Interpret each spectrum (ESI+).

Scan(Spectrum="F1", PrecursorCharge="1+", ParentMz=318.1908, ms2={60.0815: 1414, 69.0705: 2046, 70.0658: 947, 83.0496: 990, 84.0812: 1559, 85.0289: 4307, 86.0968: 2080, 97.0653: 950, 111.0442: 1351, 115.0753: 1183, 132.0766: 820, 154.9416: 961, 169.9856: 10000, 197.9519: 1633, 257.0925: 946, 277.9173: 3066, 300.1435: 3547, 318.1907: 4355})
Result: Fragments are those of a acylcarnitine. Mass fits CAR 8:1;O2, C15H27NO6, as [M+H]+. The places of the oxygens and of any double bond are not determined. Retention time: 0.6 min.

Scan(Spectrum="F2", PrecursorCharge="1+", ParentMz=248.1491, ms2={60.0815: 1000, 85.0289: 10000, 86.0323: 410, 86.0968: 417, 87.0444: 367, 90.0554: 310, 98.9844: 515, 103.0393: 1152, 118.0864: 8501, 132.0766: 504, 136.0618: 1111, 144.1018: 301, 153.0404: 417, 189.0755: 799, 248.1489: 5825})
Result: Fragments are those of a acylcarnitine. Mass fits CAR 4:0;O, C11H21NO5, as [M+H]+. The places of the oxygens and of any double bond are not determined. Retention time: 0.6 min.

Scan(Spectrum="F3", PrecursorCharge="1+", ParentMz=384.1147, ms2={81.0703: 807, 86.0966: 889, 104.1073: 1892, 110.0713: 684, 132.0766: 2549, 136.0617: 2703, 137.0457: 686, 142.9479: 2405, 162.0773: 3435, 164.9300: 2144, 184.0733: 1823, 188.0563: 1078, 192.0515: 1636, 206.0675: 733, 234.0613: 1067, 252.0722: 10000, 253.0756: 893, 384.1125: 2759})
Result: Best structure, with high confidence: S-N6-succinyladenosine, O=C(O)CC(Nc1ncnc2c1ncn2C1OC(CO)C(O)C1O)C(=O)O (C14H17N5O8, [M+H]+). Likely class: Purine nucleosides. Retention time: 0.5 min.
Possible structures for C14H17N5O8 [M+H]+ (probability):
S-N6-succinyladenosine, O=C(O)CC(Nc1ncnc2c1ncn2C1OC(CO)C(O)C1O)C(=O)O 0.92
none of these 0.08

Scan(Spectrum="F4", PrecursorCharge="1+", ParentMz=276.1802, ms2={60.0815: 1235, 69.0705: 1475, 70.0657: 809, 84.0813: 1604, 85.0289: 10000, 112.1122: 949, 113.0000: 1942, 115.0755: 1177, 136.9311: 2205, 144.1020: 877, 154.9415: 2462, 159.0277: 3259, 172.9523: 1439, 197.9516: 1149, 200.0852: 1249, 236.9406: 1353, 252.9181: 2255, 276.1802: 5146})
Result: Fragments are those of a acylcarnitine. Mass fits CAR 6:0;O, C13H25NO5, as [M+H]+. Retention time: 0.5 min.

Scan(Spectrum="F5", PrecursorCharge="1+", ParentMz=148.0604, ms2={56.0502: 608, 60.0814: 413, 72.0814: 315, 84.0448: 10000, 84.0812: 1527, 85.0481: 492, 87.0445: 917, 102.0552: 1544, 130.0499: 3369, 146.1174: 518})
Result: [M+H]+, C5H9NO4, NC(CCC(=O)O)C(=O)O, glutamic acid [level 2]. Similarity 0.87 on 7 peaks. Retention time: 0.7 min.

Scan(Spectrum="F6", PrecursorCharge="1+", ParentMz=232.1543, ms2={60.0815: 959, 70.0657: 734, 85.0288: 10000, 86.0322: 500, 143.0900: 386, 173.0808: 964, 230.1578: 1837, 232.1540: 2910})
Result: acylcarnitine; CAR 4:0; C11H21NO4; [M+H]+. The spectrum gives chain length, not branching or attachment site. Retention time: 0.6 min.

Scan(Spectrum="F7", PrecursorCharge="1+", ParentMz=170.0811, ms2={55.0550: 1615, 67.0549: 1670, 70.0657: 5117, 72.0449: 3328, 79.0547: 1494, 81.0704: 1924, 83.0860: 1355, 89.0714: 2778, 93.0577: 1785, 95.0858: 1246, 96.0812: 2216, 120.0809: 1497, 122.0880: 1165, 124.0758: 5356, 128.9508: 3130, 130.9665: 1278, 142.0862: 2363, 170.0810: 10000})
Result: Composition C8H12NO3+; not identified further. Retention time: 0.6 min.

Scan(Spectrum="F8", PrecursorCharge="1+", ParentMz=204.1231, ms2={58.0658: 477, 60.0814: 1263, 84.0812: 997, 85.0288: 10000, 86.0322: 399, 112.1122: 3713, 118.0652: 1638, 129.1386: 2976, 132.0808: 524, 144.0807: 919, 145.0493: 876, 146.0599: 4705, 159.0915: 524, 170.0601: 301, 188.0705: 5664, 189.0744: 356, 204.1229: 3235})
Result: Composition C9H18NO4+; not identified further. Retention time: 0.6 min.

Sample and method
Organism: Mus musculus
Mass spectrometer: Q Exactive
Preparation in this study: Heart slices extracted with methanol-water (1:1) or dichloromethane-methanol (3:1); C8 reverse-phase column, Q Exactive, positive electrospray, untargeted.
Method: C8 column, positive mode, Q Exactive
Extract: methanol-water (1:1)
Treatment: carnitine
Latitude and longitude as deposited: 35.19 N, 97.44 W
Material: heart slices
Project: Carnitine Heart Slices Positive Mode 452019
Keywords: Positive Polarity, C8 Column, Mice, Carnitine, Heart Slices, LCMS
